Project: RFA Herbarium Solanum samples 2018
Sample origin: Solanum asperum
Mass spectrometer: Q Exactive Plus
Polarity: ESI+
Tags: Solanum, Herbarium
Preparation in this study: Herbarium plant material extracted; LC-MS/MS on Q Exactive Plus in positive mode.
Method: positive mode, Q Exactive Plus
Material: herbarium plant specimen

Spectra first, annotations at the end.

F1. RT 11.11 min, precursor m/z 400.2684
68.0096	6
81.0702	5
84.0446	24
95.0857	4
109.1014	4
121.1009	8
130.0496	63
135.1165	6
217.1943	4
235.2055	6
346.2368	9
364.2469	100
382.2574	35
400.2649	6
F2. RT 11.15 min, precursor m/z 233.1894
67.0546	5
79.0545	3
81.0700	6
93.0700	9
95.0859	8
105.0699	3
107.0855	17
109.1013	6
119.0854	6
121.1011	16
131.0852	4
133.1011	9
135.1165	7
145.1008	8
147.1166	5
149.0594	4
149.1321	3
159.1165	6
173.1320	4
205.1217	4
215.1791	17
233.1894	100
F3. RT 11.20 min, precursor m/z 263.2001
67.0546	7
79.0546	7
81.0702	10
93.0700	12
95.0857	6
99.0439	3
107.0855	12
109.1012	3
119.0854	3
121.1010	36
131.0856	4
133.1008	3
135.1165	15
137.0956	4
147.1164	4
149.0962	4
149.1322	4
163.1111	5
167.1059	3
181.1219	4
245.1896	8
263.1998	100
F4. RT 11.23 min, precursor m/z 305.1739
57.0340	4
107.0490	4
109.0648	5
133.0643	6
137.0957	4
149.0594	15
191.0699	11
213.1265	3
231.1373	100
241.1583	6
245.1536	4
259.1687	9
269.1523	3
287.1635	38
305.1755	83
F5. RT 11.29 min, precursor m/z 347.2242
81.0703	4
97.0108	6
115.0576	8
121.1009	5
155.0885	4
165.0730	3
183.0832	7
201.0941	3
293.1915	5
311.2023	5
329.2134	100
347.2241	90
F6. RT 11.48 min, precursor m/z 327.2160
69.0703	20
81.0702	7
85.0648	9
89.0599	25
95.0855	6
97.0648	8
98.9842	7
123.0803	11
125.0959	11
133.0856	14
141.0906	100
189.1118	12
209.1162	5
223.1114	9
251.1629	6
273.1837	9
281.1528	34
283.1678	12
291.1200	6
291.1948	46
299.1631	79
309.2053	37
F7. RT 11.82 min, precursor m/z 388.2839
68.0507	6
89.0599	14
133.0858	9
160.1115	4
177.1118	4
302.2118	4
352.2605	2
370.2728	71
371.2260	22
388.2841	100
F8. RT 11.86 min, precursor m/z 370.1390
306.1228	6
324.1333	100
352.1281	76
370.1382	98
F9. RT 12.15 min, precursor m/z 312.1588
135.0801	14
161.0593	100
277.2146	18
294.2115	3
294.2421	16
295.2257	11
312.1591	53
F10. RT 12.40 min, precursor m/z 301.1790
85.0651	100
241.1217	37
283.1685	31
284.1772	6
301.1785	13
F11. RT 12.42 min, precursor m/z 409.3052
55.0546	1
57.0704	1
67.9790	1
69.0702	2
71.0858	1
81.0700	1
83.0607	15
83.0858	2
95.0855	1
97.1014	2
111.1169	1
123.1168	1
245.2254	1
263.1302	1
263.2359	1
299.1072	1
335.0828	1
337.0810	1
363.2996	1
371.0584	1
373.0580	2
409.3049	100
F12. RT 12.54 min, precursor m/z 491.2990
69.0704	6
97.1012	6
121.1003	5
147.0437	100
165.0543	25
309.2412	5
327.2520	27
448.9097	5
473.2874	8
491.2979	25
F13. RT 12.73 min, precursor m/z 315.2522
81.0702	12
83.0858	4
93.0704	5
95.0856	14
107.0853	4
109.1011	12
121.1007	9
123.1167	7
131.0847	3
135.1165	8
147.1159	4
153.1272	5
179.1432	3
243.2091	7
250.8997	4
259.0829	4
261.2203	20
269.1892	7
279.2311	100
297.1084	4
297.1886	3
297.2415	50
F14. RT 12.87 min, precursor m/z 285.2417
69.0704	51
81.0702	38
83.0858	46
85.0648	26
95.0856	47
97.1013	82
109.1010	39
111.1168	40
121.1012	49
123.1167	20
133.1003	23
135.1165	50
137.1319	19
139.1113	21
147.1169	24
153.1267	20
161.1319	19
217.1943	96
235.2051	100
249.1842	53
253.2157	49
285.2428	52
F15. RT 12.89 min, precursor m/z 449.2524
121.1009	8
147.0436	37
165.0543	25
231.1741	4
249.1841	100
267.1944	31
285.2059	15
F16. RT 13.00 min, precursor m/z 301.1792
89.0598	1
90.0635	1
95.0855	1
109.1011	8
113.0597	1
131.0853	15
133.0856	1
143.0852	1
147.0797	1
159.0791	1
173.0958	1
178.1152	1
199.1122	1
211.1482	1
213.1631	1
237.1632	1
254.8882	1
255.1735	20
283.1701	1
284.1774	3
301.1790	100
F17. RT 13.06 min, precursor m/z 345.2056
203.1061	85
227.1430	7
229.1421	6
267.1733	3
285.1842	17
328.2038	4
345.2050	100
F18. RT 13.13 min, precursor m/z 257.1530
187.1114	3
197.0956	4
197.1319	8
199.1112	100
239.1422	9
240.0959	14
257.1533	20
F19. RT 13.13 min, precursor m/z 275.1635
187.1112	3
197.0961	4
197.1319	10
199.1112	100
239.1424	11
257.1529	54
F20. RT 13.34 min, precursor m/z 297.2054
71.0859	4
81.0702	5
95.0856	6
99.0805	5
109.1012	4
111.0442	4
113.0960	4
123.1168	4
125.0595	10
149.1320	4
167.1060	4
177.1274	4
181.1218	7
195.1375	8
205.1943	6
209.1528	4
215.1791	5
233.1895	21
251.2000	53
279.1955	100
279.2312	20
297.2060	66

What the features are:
F1 (400.2684): Ion formula C21H38NO6+; adduct and structure open.
Candidates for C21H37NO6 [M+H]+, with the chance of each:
O=C(O)C1CCC(=O)N1C(=O)CCCCCCCCCCCCCC(O)CO (in silico) (0.04)
CCCCCCC(O)C(O)CCCCCCCC(=O)N1C(=O)CCC1C(=O)O (in silico) (0.04)
O=C(O)C1CCC(=O)N1C(=O)CCCCCCCCC(O)CCCCCCO (in silico) (0.03)
other (0.89)
Peaks:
81.0702 C6H9+
84.0446 C4H6NO+
95.0857 C7H11+
121.1009 C9H13+
130.0496 C5H8NO3+
135.1165 C10H15+
235.2055 C16H27O+ (C5H11NO5 lost)
346.2368 C21H32NO3+ (3 H2O lost)
364.2469 C21H34NO4+ (2 H2O lost)
382.2574 C21H36NO5+ (H2O lost)
400.2649 C21H38NO6+ precursor
F2 (233.1894): Ion formula C16H25O+; adduct and structure open.
Peaks:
67.0546 C5H7+ (C11H18O lost)
79.0545 C6H7+ (C10H18O lost)
81.0700 C6H9+ (C10H16O lost)
93.0700 C7H9+ (C9H16O lost)
95.0859 C7H11+ (C9H14O lost)
105.0699 C8H9+ (C8H16O lost)
107.0855 C8H11+ (C8H14O lost)
109.1013 C8H13+ (C8H12O lost)
119.0854 C9H11+ (C7H14O lost)
121.1011 C9H13+ (C7H12O lost)
131.0852 C10H11+ (C6H14O lost)
133.1011 C10H13+ (C6H12O lost)
135.1165 C10H15+ (C6H10O lost)
145.1008 C11H13+ (C5H12O lost)
147.1166 C11H15+ (C5H10O lost)
149.1321 C11H17+ (C5H8O lost)
159.1165 C12H15+ (C4H10O lost)
173.1320 C13H17+ (C3H8O lost)
215.1791 C16H23+ (H2O lost)
233.1894 C16H25O+ precursor
F3 (263.2001): Ion formula C17H27O2+; adduct and structure open.
Peaks:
67.0546 C5H7+ (C12H20O2 lost)
79.0546 C6H7+ (C11H20O2 lost)
81.0702 C6H9+ (C11H18O2 lost)
93.0700 C7H9+ (C10H18O2 lost)
95.0857 C7H11+ (C10H16O2 lost)
99.0439 C5H7O2+ (C12H20 lost)
107.0855 C8H11+ (C9H16O2 lost)
109.1012 C8H13+ (C9H14O2 lost)
119.0854 C9H11+ (C8H16O2 lost)
121.1010 C9H13+ (C8H14O2 lost)
131.0856 C10H11+ (C7H16O2 lost)
133.1008 C10H13+ (C7H14O2 lost)
135.1165 C10H15+ (C7H12O2 lost)
137.0956 C9H13O+ (C8H14O lost)
147.1164 C11H15+ (C6H12O2 lost)
149.0962 C10H13O+ (C7H14O lost)
149.1322 C11H17+ (C6H10O2 lost)
163.1111 C11H15O+ (C6H12O lost)
167.1059 C10H15O2+ (C7H12 lost)
181.1219 C11H17O2+ (C6H10 lost)
245.1896 C17H25O+ (H2O lost)
263.1998 C17H27O2+ precursor
F4 (305.1739): Ion formula C18H25O4+; adduct and structure open.
Peaks:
57.0340 C3H5O+
109.0648 C7H9O+ (C11H16O3 lost)
133.0643 C9H9O+ (C9H16O3 lost)
149.0594 C9H9O2+ (C9H16O2 lost)
191.0699 C11H11O3+ (C7H14O lost)
231.1373 C15H19O2+ (C3H6O2 lost)
241.1583 C17H21O+ (CH2O2 + H2O lost)
259.1687 C17H23O2+ (CH2O2 lost)
287.1635 C18H23O3+ (H2O lost)
305.1755 C18H25O4+ precursor
F5 (347.2242): Best ion formula, uncertain: C18H35O4S+.
Peaks:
97.0108 C5H5S+
115.0576 C6H11S+
121.1009 C9H13+
155.0885 C9H15S+ (C9H20O4 lost)
183.0832 C10H15OS+ (C8H20O3 lost)
329.2134 C18H33O3S+ (H2O lost)
347.2241 C18H35O4S+ precursor
F6 (327.2160): Ion formula C18H31O5+; adduct and structure open.
Peaks:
69.0703 C5H9+
81.0702 C6H9+
85.0648 C5H9O+
95.0855 C7H11+
97.0648 C6H9O+
123.0803 C8H11O+
125.0959 C8H13O+
141.0906 C8H13O2+ (C10H18O3 lost)
189.1118 C9H17O4+ (C9H14O lost)
209.1162 C12H17O3+ (C6H14O2 lost)
251.1629 C15H23O3+ (C3H8O2 lost)
273.1837 C18H25O2+ (3 H2O lost)
291.1948 C18H27O3+ (2 H2O lost)
309.2053 C18H29O4+ (H2O lost)
F7 (388.2839): Ion formula C24H38NO3+; adduct and structure open.
Peaks:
160.1115 C11H14N+
302.2118 C19H28NO2+ (C5H10O lost)
370.2728 C24H36NO2+ (H2O lost)
388.2841 C24H38NO3+ precursor
F8 (370.1390): Ion C19H20N3O5+, likely [M+H]+ of C19H19N3O5; structure open.
Peaks:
306.1228 C18H16N3O2+ (CH2O2 + H2O lost)
324.1333 C18H18N3O3+ (CH2O2 lost)
352.1281 C19H18N3O4+ (H2O lost)
370.1382 C19H20N3O5+ precursor
F9 (312.1588): Ion formula C19H22NO3+; adduct and structure open.
Peaks:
135.0801 C9H11O+ (C10H11NO2 lost)
161.0593 C10H9O2+ (C9H13NO lost)
312.1591 C19H22NO3+ precursor
F10 (301.1790): Ion formula C19H25O3+; adduct and structure open.
Peaks:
85.0651 C5H9O+
241.1217 C16H17O2+ (C3H8O lost)
283.1685 C19H23O2+ (H2O lost)
301.1785 C19H25O3+ precursor
F11 (409.3052): Formula only (level 4): C23H40N2O4, [M+H]+.
Peaks:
55.0546 C4H7+
57.0704 C4H9+
69.0702 C5H9+
71.0858 C5H11+
81.0700 C6H9+
83.0607 C4H7N2+
83.0858 C6H11+
95.0855 C7H11+
97.1014 C7H13+
111.1169 C8H15+
123.1168 C9H15+
245.2254 C18H29+ (C5H12N2O4 lost)
409.3049 C23H41N2O4+ precursor
F12 (491.2990): Ion formula C28H43O7+; adduct and structure open.
Peaks:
69.0704 C5H9+
97.1012 C7H13+
121.1003 C9H13+
147.0437 C9H7O2+
165.0543 C9H9O3+
309.2412 C19H33O3+ (C9H10O4 lost)
327.2520 C19H35O4+ (C9H8O3 lost)
491.2979 C28H43O7+ precursor
F13 (315.2522): Ion formula C18H35O4+; adduct and structure open.
Peaks:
81.0702 C6H9+
83.0858 C6H11+
93.0704 C7H9+
95.0856 C7H11+
109.1011 C8H13+
121.1007 C9H13+ (C9H22O4 lost)
123.1167 C9H15+ (C9H20O4 lost)
135.1165 C10H15+ (C8H20O4 lost)
153.1272 C10H17O+ (C8H18O3 lost)
261.2203 C18H29O+ (3 H2O lost)
279.2311 C18H31O2+ (2 H2O lost)
297.2415 C18H33O3+ (H2O lost)
F14 (285.2417): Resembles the [M+H]+ spectrum of Methyl 12-hydroxyoctadecanoate (CCCCCCC(O)CCCCCCCCCCC(=O)OC, m/z 315.2894); the precursor differs by -C2H6. (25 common, 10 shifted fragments) Likely C17H32O3, observed as [M+H]+. The formula is firmer than the structure.
Peaks:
69.0704 C5H9+
81.0702 C6H9+
83.0858 C6H11+
85.0648 C5H9O+
95.0856 C7H11+ (C10H22O3 lost)
97.1013 C7H13+ (C10H20O3 lost)
109.1010 C8H13+ (C9H20O3 lost)
111.1168 C8H15+ (C9H18O3 lost)
121.1012 C9H13+ (C8H20O3 lost)
123.1167 C9H15+ (C8H18O3 lost)
133.1003 C10H13+ (C7H20O3 lost)
135.1165 C10H15+ (C7H18O3 lost)
137.1319 C10H17+ (C7H16O3 lost)
139.1113 C9H15O+ (C8H18O2 lost)
147.1169 C11H15+ (C6H18O3 lost)
153.1267 C10H17O+ (C7H16O2 lost)
217.1943 C16H25+ (CH8O3 lost)
235.2051 C16H27O+ (CH6O2 lost)
285.2428 C17H33O3+ precursor
F15 (449.2524): Ion C25H37O7+, likely [M+H]+ of C25H36O7; structure open.
Peaks:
121.1009 C9H13+
147.0436 C9H7O2+
165.0543 C9H9O3+
231.1741 C16H23O+
249.1841 C16H25O2+
267.1944 C16H27O3+ (C9H10O4 lost)
285.2059 C16H29O4+ (C9H8O3 lost)
F16 (301.1792): Ion formula C19H25O3+; adduct and structure open. Likely class: Prenol lipids.
Peaks:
95.0855 C7H11+
109.1011 C8H13+ (C11H12O3 lost)
131.0853 C10H11+ (C9H14O3 lost)
143.0852 C11H11+ (C8H14O3 lost)
147.0797 C10H11O+ (C9H14O2 lost)
211.1482 C16H19+ (C3H6O3 lost)
213.1631 C16H21+ (C3H4O3 lost)
255.1735 C18H23O+ (CH2O2 lost)
284.1774 C19H24O2+•
301.1790 C19H25O3+ precursor
F17 (345.2056): Ion formula C21H29O4+; adduct and structure open. Likely class: Prenol lipids.
Peaks:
203.1061 C13H15O2+ (C8H14O2 lost)
227.1430 C16H19O+ (C5H10O3 lost)
285.1842 C19H25O2+ (C2H4O2 lost)
345.2050 C21H29O4+ precursor
F18 (257.1530): Ion formula C17H21O2+; adduct and structure open.
Peaks:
197.1319 C15H17+ (C2H4O2 lost)
199.1112 C14H15O+ (C3H6O lost)
239.1422 C17H19O+ (H2O lost)
257.1533 C17H21O2+ precursor
F19 (275.1635): Ion formula C17H23O3+; adduct and structure open.
Peaks:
197.0961 C14H13O+ (C3H10O2 lost)
197.1319 C15H17+ (C2H6O3 lost)
199.1112 C14H15O+ (C3H8O2 lost)
239.1424 C17H19O+ (2 H2O lost)
257.1529 C17H21O2+ (H2O lost)
F20 (297.2054): Ion formula C17H29O4+; adduct and structure open.
Peaks:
81.0702 C6H9+
95.0856 C7H11+
99.0805 C6H11O+ (C11H18O3 lost)
113.0960 C7H13O+ (C10H16O3 lost)
125.0595 C7H9O2+ (C10H20O2 lost)
149.1320 C11H17+ (C6H12O4 lost)
167.1060 C10H15O2+ (C7H14O2 lost)
181.1218 C11H17O2+ (C6H12O2 lost)
195.1375 C12H19O2+ (C5H10O2 lost)
205.1943 C15H25+ (C2H4O4 lost)
209.1528 C13H21O2+ (C4H8O2 lost)
215.1791 C16H23+ (CH6O4 lost)
233.1895 C16H25O+ (CH2O2 + H2O lost)
251.2000 C16H27O2+ (CH2O2 lost)
279.1955 C17H27O3+ (H2O lost)
297.2060 C17H29O4+ precursor
